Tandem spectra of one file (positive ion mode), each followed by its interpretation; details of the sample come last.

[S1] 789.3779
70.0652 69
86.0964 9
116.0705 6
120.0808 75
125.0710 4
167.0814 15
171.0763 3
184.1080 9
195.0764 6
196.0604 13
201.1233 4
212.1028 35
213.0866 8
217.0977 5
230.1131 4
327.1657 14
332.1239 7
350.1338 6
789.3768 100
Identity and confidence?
The ion is C36H53N8O12+. Retention 4.0 min.
Annotated peaks: 789.3768 precursor | 350.1338 C16H20N3O6+ | 332.1239 C16H18N3O5+ | 230.1131 C9H16N3O4+ | 217.0977 C12H13N2O2+ | 213.0866 C9H13N2O4+ | 212.1028 C9H14N3O3+ | 201.1233 C9H17N2O3+ | 196.0604 C9H10NO4+ | 195.0764 C9H11N2O3+ | 184.1080 C8H14N3O2+ | 171.0763 C7H11N2O3+ | 167.0814 C8H11N2O2+ | 125.0710 C6H9N2O+ | 120.0808 C8H10N+ | 116.0705 C5H10NO2+ | 86.0964 C5H12N+ | 70.0652 C4H8N+

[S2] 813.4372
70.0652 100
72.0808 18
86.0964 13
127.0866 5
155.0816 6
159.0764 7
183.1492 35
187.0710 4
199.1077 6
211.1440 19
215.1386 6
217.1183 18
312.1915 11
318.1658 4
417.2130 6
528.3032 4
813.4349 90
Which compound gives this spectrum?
Ion C36H61N8O13+, likely [M+H]+ of C36H60N8O13; structure open. Retention 4.0 min.
Annotated peaks: 813.4349 precursor | 528.3032 C24H42N5O8+ | 318.1658 C13H24N3O6+ | 312.1915 C15H26N3O4+ | 217.1183 C9H17N2O4+ | 215.1386 C10H19N2O3+ | 211.1440 C11H19N2O2+ | 199.1077 C9H15N2O3+ | 187.0710 C7H11N2O4+ | 183.1492 C10H19N2O+ | 159.0764 C6H11N2O3+ | 155.0816 C7H11N2O2+ | 127.0866 C6H11N2O+ | 86.0964 C5H12N+ | 72.0808 C4H10N+ | 70.0652 C4H8N+

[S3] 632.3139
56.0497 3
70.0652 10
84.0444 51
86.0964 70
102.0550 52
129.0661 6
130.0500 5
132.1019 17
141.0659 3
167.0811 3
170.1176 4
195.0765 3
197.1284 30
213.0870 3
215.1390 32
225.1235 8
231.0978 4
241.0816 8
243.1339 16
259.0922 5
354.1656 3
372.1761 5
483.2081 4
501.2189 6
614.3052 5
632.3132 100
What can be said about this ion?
Ion C27H46N5O12+, likely [M+H]+ of C27H45N5O12; structure open. Retention 4.0 min.
Annotated peaks: 632.3132 precursor | 501.2189 C21H33N4O10+ | 483.2081 C21H31N4O9+ | 372.1761 C16H26N3O7+ | 354.1656 C16H24N3O6+ | 259.0922 C10H15N2O6+ | 243.1339 C11H19N2O4+ | 241.0816 C10H13N2O5+ | 231.0978 C9H15N2O5+ | 225.1235 C11H17N2O3+ | 215.1390 C10H19N2O3+ | 213.0870 C9H13N2O4+ | 197.1284 C10H17N2O2+ | 195.0765 C9H11N2O3+ | 170.1176 C9H16NO2+ | 167.0811 C8H11N2O2+ | 141.0659 C6H9N2O2+ | 132.1019 C6H14NO2+ | 130.0500 C5H8NO3+ | 129.0661 C5H9N2O2+ | 102.0550 C4H8NO2+ | 86.0964 C5H12N+ | 84.0444 C4H6NO+ | 70.0652 C4H8N+ | 56.0497 C3H6N+

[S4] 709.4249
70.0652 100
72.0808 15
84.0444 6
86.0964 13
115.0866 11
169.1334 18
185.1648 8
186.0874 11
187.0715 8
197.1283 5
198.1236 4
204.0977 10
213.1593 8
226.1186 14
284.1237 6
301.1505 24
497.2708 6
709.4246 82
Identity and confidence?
Ion C33H57N8O9+, likely [M+H]+ of C33H56N8O9; structure open. Retention 4.0 min.
Annotated peaks: 709.4246 precursor | 497.2708 C22H37N6O7+ | 301.1505 C12H21N4O5+ | 284.1237 C12H18N3O5+ | 226.1186 C10H16N3O3+ | 213.1593 C11H21N2O2+ | 204.0977 C7H14N3O4+ | 198.1236 C9H16N3O2+ | 197.1283 C10H17N2O2+ | 187.0715 C7H11N2O4+ | 186.0874 C7H12N3O3+ | 185.1648 C10H21N2O+ | 169.1334 C9H17N2O+ | 115.0866 C5H11N2O+ | 86.0964 C5H12N+ | 84.0444 C4H6NO+ | 72.0808 C4H10N+ | 70.0652 C4H8N+

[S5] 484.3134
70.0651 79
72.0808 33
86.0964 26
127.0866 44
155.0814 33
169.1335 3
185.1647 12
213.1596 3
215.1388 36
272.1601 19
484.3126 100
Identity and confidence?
Ion C23H42N5O6+, likely [M+H]+ of C23H41N5O6; structure open. Retention 4.0 min.
Structure candidates for C23H41N5O6 [M+H]+, most likely first: CC(C)CC(NC(=O)C(N)C(C)C)C(=O)NCC(=O)N1CCCC1C(=O)NC(C(=O)O)C(C)C, p=0.47 | CCC(C)C(NC(=O)C(N)C(C)C)C(=O)NCC(=O)N1CCCC1C(=O)NC(C(=O)O)C(C)C (in silico), p=0.04 | CCC(C)C(N)C(=O)NC(C(=O)NCC(=O)N1CCCC1C(=O)NC(C(=O)O)C(C)C)C(C)C (in silico), p=0.04 | none of these, p=0.45
Annotated peaks: 484.3126 precursor | 272.1601 C12H22N3O4+ | 215.1388 C10H19N2O3+ | 213.1596 C11H21N2O2+ | 185.1647 C10H21N2O+ | 169.1335 C9H17N2O+ | 155.0814 C7H11N2O2+ | 127.0866 C6H11N2O+ | 86.0964 C5H12N+ | 72.0808 C4H10N+ | 70.0651 C4H8N+

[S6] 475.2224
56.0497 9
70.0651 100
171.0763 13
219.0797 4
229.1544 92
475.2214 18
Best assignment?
The ion is C20H35N4O7S+. Retention 4.0 min.
Annotated peaks: 475.2214 precursor | 229.1544 C11H21N2O3+ | 171.0763 C7H11N2O3+ | 70.0651 C4H8N+ | 56.0497 C3H6N+

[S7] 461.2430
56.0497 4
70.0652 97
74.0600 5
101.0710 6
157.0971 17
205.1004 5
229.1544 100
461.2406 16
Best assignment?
The ion is C20H37N4O6S+. Class: Carboxylic acids and derivatives. Retention 4.1 min.
Annotated peaks: 461.2406 precursor | 229.1544 C11H21N2O3+ | 157.0971 C7H13N2O2+ | 101.0710 C4H9N2O+ | 74.0600 C3H8NO+ | 70.0652 C4H8N+ | 56.0497 C3H6N+

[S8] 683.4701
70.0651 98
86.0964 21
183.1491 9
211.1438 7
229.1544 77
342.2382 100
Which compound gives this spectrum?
The ion is C34H63N6O8+. Retention 4.1 min.
Annotated peaks: 342.2382 C17H32N3O4+ | 229.1544 C11H21N2O3+ | 211.1438 C11H19N2O2+ | 183.1491 C10H19N2O+ | 86.0964 C5H12N+ | 70.0651 C4H8N+

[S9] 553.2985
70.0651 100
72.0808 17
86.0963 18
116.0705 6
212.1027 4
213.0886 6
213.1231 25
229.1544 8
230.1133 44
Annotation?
The ion is C25H41N6O8+. Retention 4.1 min.
Annotated peaks: 230.1133 C9H16N3O4+ | 229.1544 C11H21N2O3+ | 213.1231 C10H17N2O3+ | 213.0886 C10H9N6+ | 212.1027 C9H14N3O3+ | 116.0705 C5H10NO2+ | 86.0963 C5H12N+ | 72.0808 C4H10N+ | 70.0651 C4H8N+

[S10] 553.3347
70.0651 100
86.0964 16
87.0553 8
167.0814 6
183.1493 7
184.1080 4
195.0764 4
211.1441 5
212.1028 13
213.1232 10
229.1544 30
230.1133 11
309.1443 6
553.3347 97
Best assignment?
Ion C26H45N6O7+, likely [M+H]+ of C26H44N6O7; structure open. Retention 4.1 min.
Annotated peaks: 553.3347 precursor | 309.1443 C15H21N2O5+ | 230.1133 C9H16N3O4+ | 229.1544 C11H21N2O3+ | 213.1232 C10H17N2O3+ | 212.1028 C9H14N3O3+ | 211.1441 C11H19N2O2+ | 195.0764 C9H11N2O3+ | 184.1080 C8H14N3O2+ | 183.1493 C10H19N2O+ | 167.0814 C8H11N2O2+ | 87.0553 C3H7N2O+ | 86.0964 C5H12N+ | 70.0651 C4H8N+

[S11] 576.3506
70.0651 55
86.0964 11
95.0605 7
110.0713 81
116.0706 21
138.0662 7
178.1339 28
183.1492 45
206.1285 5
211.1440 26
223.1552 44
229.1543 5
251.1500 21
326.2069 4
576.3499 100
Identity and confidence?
Ion C28H46N7O6+, likely [M+H]+ of C28H45N7O6; structure open. Retention 4.1 min.
Structure candidates for C28H45N7O6 [M+H]+, most likely first: CC(C)CC(NC(=O)C1CCCN1C(=O)C(CC(C)C)NC(=O)C(N)Cc1cnc[nH]1)C(=O)N1CCCC1C(=O)O, p=0.30 | CC(C)CC(N)C(=O)NC(Cc1cnc[nH]1)C(=O)N1CCCC1C(=O)NC(CC(C)C)C(=O)N1CCCC1C(=O)O (in silico), p=0.04 | none of these, p=0.66
Annotated peaks: 576.3499 precursor | 326.2069 C16H28N3O4+ | 251.1500 C12H19N4O2+ | 229.1543 C11H21N2O3+ | 223.1552 C11H19N4O+ | 211.1440 C11H19N2O2+ | 206.1285 C11H16N3O+ | 183.1492 C10H19N2O+ | 178.1339 C10H16N3+ | 138.0662 C6H8N3O+ | 116.0706 C5H10NO2+ | 110.0713 C5H8N3+ | 95.0605 C5H7N2+ | 86.0964 C5H12N+ | 70.0651 C4H8N+

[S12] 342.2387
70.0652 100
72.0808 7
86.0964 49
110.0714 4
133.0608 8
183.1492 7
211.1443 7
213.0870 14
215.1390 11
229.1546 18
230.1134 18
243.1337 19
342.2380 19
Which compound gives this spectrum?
The ion is C17H32N3O4+. Retention 4.1 min.
Annotated peaks: 342.2380 precursor | 243.1337 C11H19N2O4+ (loss of C6H13N) | 230.1134 C9H16N3O4+ | 229.1546 C11H21N2O3+ | 215.1390 C10H19N2O3+ | 213.0870 C9H13N2O4+ | 211.1443 C11H19N2O2+ | 183.1492 C10H19N2O+ | 133.0608 C4H9N2O3+ | 110.0714 C5H8N3+ | 86.0964 C5H12N+ | 72.0808 C4H10N+ | 70.0652 C4H8N+

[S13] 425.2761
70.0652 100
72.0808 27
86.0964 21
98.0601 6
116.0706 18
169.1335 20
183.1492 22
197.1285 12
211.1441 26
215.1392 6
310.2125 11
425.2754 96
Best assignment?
Ion C21H37N4O5+, likely [M+H]+ of C21H36N4O5; structure open. Retention 4.1 min.
Structure candidates for C21H36N4O5 [M+H]+, most likely first: CC(C)CC(N)C(=O)N1CCCC1C(=O)NC(C(=O)N1CCCC1C(=O)O)C(C)C (in silico), p=0.11 | CCC(C)C(N)C(=O)N1CCCC1C(=O)NC(C(=O)N1CCCC1C(=O)O)C(C)C (in silico), p=0.03 | none of these, p=0.86
Annotated peaks: 425.2754 precursor | 310.2125 C16H28N3O3+ | 215.1392 C10H19N2O3+ | 211.1441 C11H19N2O2+ | 197.1285 C10H17N2O2+ | 183.1492 C10H19N2O+ | 169.1335 C9H17N2O+ | 116.0706 C5H10NO2+ | 98.0601 C5H8NO+ | 86.0964 C5H12N+ | 72.0808 C4H10N+ | 70.0652 C4H8N+

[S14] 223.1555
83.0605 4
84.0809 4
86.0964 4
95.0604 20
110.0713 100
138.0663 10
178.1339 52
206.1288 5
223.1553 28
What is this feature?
The ion is C11H19N4O+. Retention 4.1 min.
Annotated peaks: 223.1553 precursor | 206.1288 C11H16N3O+ (loss of NH3) | 178.1339 C10H16N3+ (loss of CH3NO) | 138.0663 C6H8N3O+ (loss of C5H11N) | 110.0713 C5H8N3+ | 95.0604 C5H7N2+ | 86.0964 C5H12N+ | 84.0809 C5H10N+ | 83.0605 C4H7N2+

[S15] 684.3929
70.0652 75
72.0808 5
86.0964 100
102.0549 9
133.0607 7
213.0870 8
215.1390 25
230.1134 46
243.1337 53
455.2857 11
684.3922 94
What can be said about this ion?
Ion C31H54N7O10+, likely [M+H]+ of C31H53N7O10; structure open. Retention 4.1 min.
Annotated peaks: 684.3922 precursor | 243.1337 C11H19N2O4+ | 230.1134 C9H16N3O4+ | 215.1390 C10H19N2O3+ | 213.0870 C9H13N2O4+ | 133.0607 C4H9N2O3+ | 102.0549 C4H8NO2+ | 86.0964 C5H12N+ | 72.0808 C4H10N+ | 70.0652 C4H8N+

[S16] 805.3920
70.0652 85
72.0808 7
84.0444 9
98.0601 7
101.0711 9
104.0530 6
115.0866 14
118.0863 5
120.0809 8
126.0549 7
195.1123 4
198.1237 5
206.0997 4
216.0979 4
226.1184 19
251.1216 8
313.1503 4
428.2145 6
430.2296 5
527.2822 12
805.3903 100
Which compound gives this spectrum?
Ion C37H57N8O10S+, likely [M+H]+ of C37H56N8O10S; structure open. Retention 4.1 min.
Structure candidates for C37H56N8O10S [M+H]+, most likely first: CSCCC(N)C(=O)NC(Cc1ccccc1)C(=O)N1CCCC1C(=O)N1CCCC1C(=O)NC(CCC(N)=O)C(=O)NC(CO)C(=O)NC(C(=O)O)C(C)C (in silico), p=0.19 | none of these, p=0.81
Annotated peaks: 805.3903 precursor | 430.2296 C18H32N5O7+ | 313.1503 C13H21N4O5+ | 226.1184 C10H16N3O3+ | 216.0979 C8H14N3O4+ | 198.1237 C9H16N3O2+ | 195.1123 C10H15N2O2+ | 126.0549 C6H8NO2+ | 120.0809 C8H10N+ | 118.0863 C5H12NO2+ | 115.0866 C5H11N2O+ | 104.0530 C4H10NS+ | 101.0711 C4H9N2O+ | 98.0601 C5H8NO+ | 84.0444 C4H6NO+ | 72.0808 C4H10N+ | 70.0652 C4H8N+

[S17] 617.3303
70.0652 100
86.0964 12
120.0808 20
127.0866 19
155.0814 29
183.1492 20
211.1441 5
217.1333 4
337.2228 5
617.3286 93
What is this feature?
Ion C30H45N6O8+, likely [M+H]+ of C30H44N6O8; structure open. Retention 4.2 min.
Structure candidates for C30H44N6O8 [M+H]+, most likely first: CCC(C)C(NC(=O)C1CCCN1C(=O)CNC(=O)C1CCCN1C(=O)C(N)Cc1ccccc1)C(=O)NC(CO)C(=O)O (in silico), p=0.06 | CC(C)CC(NC(=O)C1CCCN1C(=O)CNC(=O)C1CCCN1C(=O)C(N)Cc1ccccc1)C(=O)NC(CO)C(=O)O (in silico), p=0.04 | none of these, p=0.90
Annotated peaks: 617.3286 precursor | 217.1333 C13H17N2O+ | 211.1441 C11H19N2O2+ | 183.1492 C10H19N2O+ | 155.0814 C7H11N2O2+ | 127.0866 C6H11N2O+ | 120.0808 C8H10N+ | 86.0964 C5H12N+ | 70.0652 C4H8N+

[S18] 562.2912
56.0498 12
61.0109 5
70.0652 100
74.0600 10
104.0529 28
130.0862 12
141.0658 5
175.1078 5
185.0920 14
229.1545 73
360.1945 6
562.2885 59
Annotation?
Ion C24H44N5O8S+, likely [M+H]+ of C24H43N5O8S; structure open. Retention 4.2 min.
Structure candidates for C24H43N5O8S [M+H]+, most likely first: CSCCC(NC(=O)C(NC(=O)C(N)C(C)O)C(C)O)C(=O)N1CCCC1C(=O)NC(CC(C)C)C(=O)O (in silico), p=0.07 | CCC(C)C(NC(=O)C1CCCN1C(=O)C(CCSC)NC(=O)C(NC(=O)C(N)C(C)O)C(C)O)C(=O)O (in silico), p=0.05 | none of these, p=0.88
Annotated peaks: 562.2885 precursor | 360.1945 C16H30N3O4S+ | 229.1545 C11H21N2O3+ | 185.0920 C8H13N2O3+ | 175.1078 C7H15N2O3+ | 141.0658 C6H9N2O2+ | 130.0862 C6H12NO2+ | 104.0529 C4H10NS+ | 74.0600 C3H8NO+ | 70.0652 C4H8N+ | 61.0109 C2H5S+ | 56.0498 C3H6N+

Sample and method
Sample origin: Pseudomonas aeruginosa
MS platform: Q Exactive
Sample: medium: Lysogeny Broth (LB); health: cystic fibrosis clinical isolate; extract: methanol; strain: isolate VVP3; material: culture
Study: P aeruginosa specialized metabolome
